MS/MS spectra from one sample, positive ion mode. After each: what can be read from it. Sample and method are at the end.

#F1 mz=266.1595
BIG PEAKS (over 30%)	85.028 [C4H5O2+],145.049 [C6H9O4+],231.122 [C11H19O5+ (loss of H2O + NH3)]
MID-SIZE PEAKS (10 to 30%)	69.070 [C5H9+],99.044 [C5H7O2+]
SMALL PEAKS (up to 10%)	127.039 [C6H7O3+],175.790
Annotation: Ion C11H24NO6+, likely [M+NH4]+ of C11H20O6; structure open. Estimated probability 0.98. Eluted at 235 s.

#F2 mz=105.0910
BIG PEAKS (over 30%)	69.070 [C5H9+ (loss of 2 H2O)]
MID-SIZE PEAKS (10 to 30%)	79.054,87.080 [C5H11O+ (loss of H2O)]
SMALL PEAKS (up to 10%)	53.002,95.049,103.054
Annotation: Ion C5H13O2+, likely [M+H]+ of C5H12O2; structure open. Class: Organooxygen compounds. Estimated probability 1.00. Eluted at 120 s.
Candidates for C5H12O2 [M+H]+, with the chance of each: 30% neopentyl glycol, CC(C)(CO)CO | 20% 1,5-Pentanediol, OCCCCCO | 8% 3-methylbutane-1,2-diol, CC(C)C(O)CO | 42% something else

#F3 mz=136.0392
BIG PEAKS (over 30%)	92.050 [C6H6N+ (loss of CO2)],118.065
MID-SIZE PEAKS (10 to 30%)	53.039 [C4H5+ (loss of C3HNO2)],80.049 [C5H6N+ (loss of C2O2)],87.099,91.066,108.044 [C6H6NO+ (loss of CO)],119.049
Annotation: The ion is C7H6NO2+. Estimated probability 1.00. Eluted at 64 s.
Candidates for C7H5NO2 [M+H]+, with the chance of each: 15% 1H-pyrano[3,2-b]pyrrol-5-one, O=c1ccc2[nH]ccc2o1 | 11% O=c1ccc2c[nH]cc2o1 (in silico) | 6% 2H-pyrano[3,4-c]pyrrol-4-one, O=c1occc2c[nH]cc12 | 3% 7H-pyrano[2,3-b]pyrrol-2-one, O=c1ccc2cc[nH]c2o1 | 65% something else

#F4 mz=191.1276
BIG PEAKS (over 30%)	95.085 [C7H11+ (loss of C2H8O4)],137.096 [C9H13O+ (loss of 3 H2O)]
MID-SIZE PEAKS (10 to 30%)	67.054 [C5H7+],69.034 [C4H5O+],71.049 [C4H7O+],93.070 [C7H9+ (loss of C2H10O4)],109.101 [C8H13+ (loss of CH6O4)],119.086 [C9H11+ (loss of H8O4)],155.106 [C9H15O2+ (loss of 2 H2O)]
SMALL PEAKS (up to 10%)	55.054 [C4H7+]
Annotation: Ion C9H19O4+, likely [M+H]+ of C9H18O4; structure open. Estimated probability 0.93. Eluted at 217 s.

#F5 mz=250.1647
BIG PEAKS (over 30%)	83.085 [C6H11+],175.097 [C8H15O4+ (loss of C3H9NO)],215.128 [C11H19O4+ (loss of H2O + NH3)]
MID-SIZE PEAKS (10 to 30%)	55.054 [C4H7+],69.070 [C5H9+],111.080 [C7H11O+],157.086 [C8H13O3+ (loss of C3H11NO2)]
SMALL PEAKS (up to 10%)	129.091 [C7H13O2+],139.075 [C8H11O2+],233.138
Annotation: The ion is C11H24NO5+. Estimated probability 1.00. Eluted at 275 s.

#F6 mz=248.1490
BIG PEAKS (over 30%)	177.091 [C11H13O2+ (loss of H9NO3)],195.101 [C11H15O3+ (loss of 2 H2O + NH3)],213.112 [C11H17O4+ (loss of H2O + NH3)]
MID-SIZE PEAKS (10 to 30%)	95.049 [C6H7O+],107.086 [C8H11+],117.070 [C9H9+],131.085 [C10H11+],149.096 [C10H13O+ (loss of CH9NO4)],159.080 [C11H11O+ (loss of H11NO4)]
SMALL PEAKS (up to 10%)	93.070 [C7H9+]
Annotation: Ion C11H22NO5+, likely [M+NH4]+ of C11H18O5; structure open. Estimated probability 0.98. Eluted at 218 s.

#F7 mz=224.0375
BIG PEAKS (over 30%)	79.054 [C6H7+],93.070 [C7H9+],121.065 [C8H9O+],165.054 [C9H9O3+ (loss of CHNS)]
MID-SIZE PEAKS (10 to 30%)	58.065,60.081,95.049 [C6H7O+],224.037 [precursor]
SMALL PEAKS (up to 10%)	119.049 [C8H7O+],148.021 [C8H6NS+ (loss of C2H4O3)]
Annotation: Formula C10H9NO3S ([M+H]+), rings plus double bonds: 7. No structure assigned. Eluted at 243 s.

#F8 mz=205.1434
BIG PEAKS (over 30%)	95.085 [C7H11+],109.101 [C8H13+ (loss of C2H8O4)],119.086 [C9H11+ (loss of CH10O4)],137.096 [C9H13O+ (loss of CH8O3)],155.107 [C9H15O2+ (loss of CH6O2)]
MID-SIZE PEAKS (10 to 30%)	67.054 [C5H7+],69.033 [C4H5O+],91.054 [C7H7+],93.070 [C7H9+],169.122 [C10H17O2+ (loss of 2 H2O)]
Annotation: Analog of Hydroxysebacic acid (O=C(O)CCCCCCC(O)CC(=O)O); mass difference -13.9793, +H2 -O. That gives C10H20O4 ([M+H]+). The link is tentative. Eluted at 251 s.

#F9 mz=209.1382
BIG PEAKS (over 30%)	89.060 [C4H9O2+],133.086 [C6H13O3+ (loss of C3H8O2)]
MID-SIZE PEAKS (10 to 30%)	59.049 [C3H7O+]
SMALL PEAKS (up to 10%)	53.992,57.087,60.017,70.065,103.075 [C5H11O2+],163.059
Annotation: Ion C9H21O5+, likely [M+H]+ of C9H20O5; structure open. Class: Organooxygen compounds. Estimated probability 0.97. Eluted at 203 s.
Candidates for C9H20O5 [M+H]+, with the chance of each: 16% 2-[2-[2-(2-hydroxyethoxy)ethoxy]ethoxy]propan-1-ol, CC(CO)OCCOCCOCCO (in silico) | 6% COCCOCCOCCOCCO | 78% something else

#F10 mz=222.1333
BIG PEAKS (over 30%)	116.071 [C5H10NO2+],160.097 [C7H14NO3+ (loss of C2H6O2)]
MID-SIZE PEAKS (10 to 30%)	58.065 [C3H8N+],70.065 [C4H8N+],72.044 [C3H6NO+],88.076 [C4H10NO+],119.049 [C8H7O+],132.102 [C6H14NO2+ (loss of C3H6O3)],135.044,178.122
Annotation: Ion C9H20NO5+, likely [M+H]+ of C9H19NO5; structure open. Estimated probability 0.96. Eluted at 84 s.
Candidates for C9H19NO5 [M+H]+, with the chance of each: 24% O=CN(CCOCCO)CCOCCO (in silico) | 76% something else

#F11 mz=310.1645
BIG PEAKS (over 30%)	85.028 [C4H5O2+],310.164 [precursor]
MID-SIZE PEAKS (10 to 30%)	121.065 [C8H9O+],251.091 [C13H15O5+ (loss of C3H9N)]
SMALL PEAKS (up to 10%)	51.012,60.081 [C3H10N+],79.904,98.972,121.029 [C7H5O2+]
Annotation: The ion is C16H24NO5+. Class: Fatty Acyls. Estimated probability 0.99. Eluted at 211 s.

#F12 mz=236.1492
BIG PEAKS (over 30%)	69.070 [C5H9+],143.070 [C7H11O3+ (loss of C3H11NO2)],201.112 [C10H17O4+ (loss of H2O + NH3)]
MID-SIZE PEAKS (10 to 30%)	79.054 [C6H7+],97.065 [C6H9O+],161.081 [C7H13O4+ (loss of C3H9NO)]
SMALL PEAKS (up to 10%)	73.065 [C4H9O+],104.070,115.075 [C6H11O2+],125.060 [C7H9O2+]
Annotation: The ion is C10H22NO5+. Estimated probability 1.00. Eluted at 250 s.

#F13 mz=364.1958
BIG PEAKS (over 30%)	215.128 [C11H19O4+]
MID-SIZE PEAKS (10 to 30%)	69.070 [C5H9+],87.044 [C4H7O2+],101.060 [C5H9O2+],111.044 [C6H7O2+],115.039 [C5H7O3+],129.054 [C6H9O3+],147.065 [C6H11O4+],201.112 [C10H17O4+]
SMALL PEAKS (up to 10%)	55.054 [C4H7+]
Annotation: Ion C16H30NO8+, likely [M+NH4]+ of C16H26O8; structure open. Class: Carboxylic acids and derivatives. Estimated probability 0.99. Eluted at 314 s.

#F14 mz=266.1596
BIG PEAKS (over 30%)	160.097 [C7H14NO3+]
MID-SIZE PEAKS (10 to 30%)	70.065 [C4H8N+],116.070 [C5H10NO2+],204.123 [C9H18NO4+ (loss of C2H6O2)]
SMALL PEAKS (up to 10%)	74.021,87.099,91.064,132.102 [C6H14NO2+],222.810,238.165 [C10H24NO5+ (loss of CO)]
Annotation: Ion C11H24NO6+, likely [M+H]+ of C11H23NO6; structure open. Class: Carboxylic acids and derivatives. Estimated probability 0.92. Eluted at 185 s.
Candidates for C11H23NO6 [M+H]+, with the chance of each: 12% O=CN(CCOCCO)CCOCCOCCO (in silico) | 88% something else

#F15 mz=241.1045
BIG PEAKS (over 30%)	241.104 [precursor]
MID-SIZE PEAKS (10 to 30%)	119.085 [C9H11+],137.096 [C9H13O+],205.123
SMALL PEAKS (up to 10%)	91.055 [C7H7+],91.069,95.086 [C7H11+],147.081 [C10H11O+ (loss of H7NaO4)],165.091 [C10H13O2+ (loss of H5NaO3)],223.133
Annotation: Ion C10H18NaO5+, likely [M+Na]+ of C10H18O5; structure open. This ion alone may not settle the call. Estimated probability 0.93. Eluted at 255 s.

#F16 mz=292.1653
BIG PEAKS (over 30%)	130.065 [C9H8N+],146.060 [C9H8NO+],159.092 [C10H11N2+],188.070 [C11H10NO2+],201.102 [C12H13N2O+ (loss of C3H9NO2)],205.097 [C11H13N2O2+ (loss of C4H9NO)],229.097 [C13H13N2O2+ (loss of C2H9NO)],247.107 [C13H15N2O3+ (loss of C2H7N)]
MID-SIZE PEAKS (10 to 30%)	132.081 [C9H10N+],187.086 [C11H11N2O+]
Annotation: The ion is C15H22N3O3+. Class: Carboxylic acids and derivatives. Estimated probability 1.00. Eluted at 257 s.

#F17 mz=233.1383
BIG PEAKS (over 30%)	133.101 [C10H13+],151.112 [C10H15O+ (loss of CH6O4)],215.127 [C11H19O4+ (loss of H2O)]
MID-SIZE PEAKS (10 to 30%)	67.054 [C5H7+],81.070 [C6H9+],105.070 [C8H9+],107.085 [C8H11+],109.101 [C8H13+],161.096 [C11H13O+ (loss of H8O4)],179.107 [C11H15O2+ (loss of 3 H2O)]
Annotation: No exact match. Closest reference: Hydroxysebacic acid, O=C(O)CCCCCCC(O)CC(=O)O ([M+H]+ 219.1227), shifted by +14.0157 (+CH2). That gives C11H20O5 ([M+H]+). Most simply one more CH2 (methylated form or homolog), position undetermined. Treat the relationship as a lead only. Eluted at 252 s.

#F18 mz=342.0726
BIG PEAKS (over 30%)	175.086 [C10H11N2O+],325.046 [C17H13N2OS2+ (loss of NH3)]
MID-SIZE PEAKS (10 to 30%)	130.065 [C9H8N+],146.060 [C9H8NO+],157.076 [C10H9N2+],158.060 [C10H8NO+],292.066 [C17H12N2OS+•],342.072 [precursor]
SMALL PEAKS (up to 10%)	59.049 [C3H7O+],190.032 [C10H8NOS+]
Annotation: Ion C17H16N3OS2+, likely [M+H]+ of C17H15N3OS2; structure open. Class: Benzothiazoles. Estimated probability 0.93. Eluted at 263 s.

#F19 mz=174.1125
BIG PEAKS (over 30%)	86.096 [C5H12N+ (loss of C3H4O3)],129.102
MID-SIZE PEAKS (10 to 30%)	128.107 [C7H14NO+ (loss of CH2O2)],132.102 [C6H14NO2+ (loss of C2H2O)]
SMALL PEAKS (up to 10%)	58.065 [C3H8N+],103.123
Annotation: Ion C8H16NO3+, likely [M+H]+ of C8H15NO3; structure open. Estimated probability 1.00. Eluted at 244 s.
Candidates for C8H15NO3 [M+H]+, with the chance of each: 46% N-acetyl-l-leucine, CC(=O)NC(CC(C)C)C(=O)O | 9% N-Acetyl-allo-isoleucine, CCC(C)C(NC(C)=O)C(=O)O | 5% N-acetyl-d-norleucine, CCCCC(NC(C)=O)C(=O)O | 40% something else

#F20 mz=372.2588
BIG PEAKS (over 30%)	89.060 [C4H9O2+],133.085 [C6H13O3+]
MID-SIZE PEAKS (10 to 30%)	59.049 [C3H7O+],177.112 [C8H17O4+],355.232 [C16H35O8+ (loss of NH3)]
SMALL PEAKS (up to 10%)	83.005,129.043,147.102 [C7H15O3+]
Annotation: Ion C16H38NO8+, likely [M+NH4]+ of C16H34O8; structure open. Class: Organooxygen compounds. Estimated probability 0.98. Eluted at 255 s.
Candidates for C16H34O8 [M+NH4]+, with the chance of each: 8% COCCOCCOCCOCCOCCOCCOCCOC | 6% CC(O)COC(C)COCCOCCOCCOCCOCCO (in silico) | 4% OCCCOCCOCCOCCOCCOCCOCCCO | 82% something else

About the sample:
Organism: Mus musculus
Mass spectrometer: Q Exactive
Extract: 70% methanol
Genotype: wild type
Material: blood serum
Dataset: BAAT knockout mouse metabolome
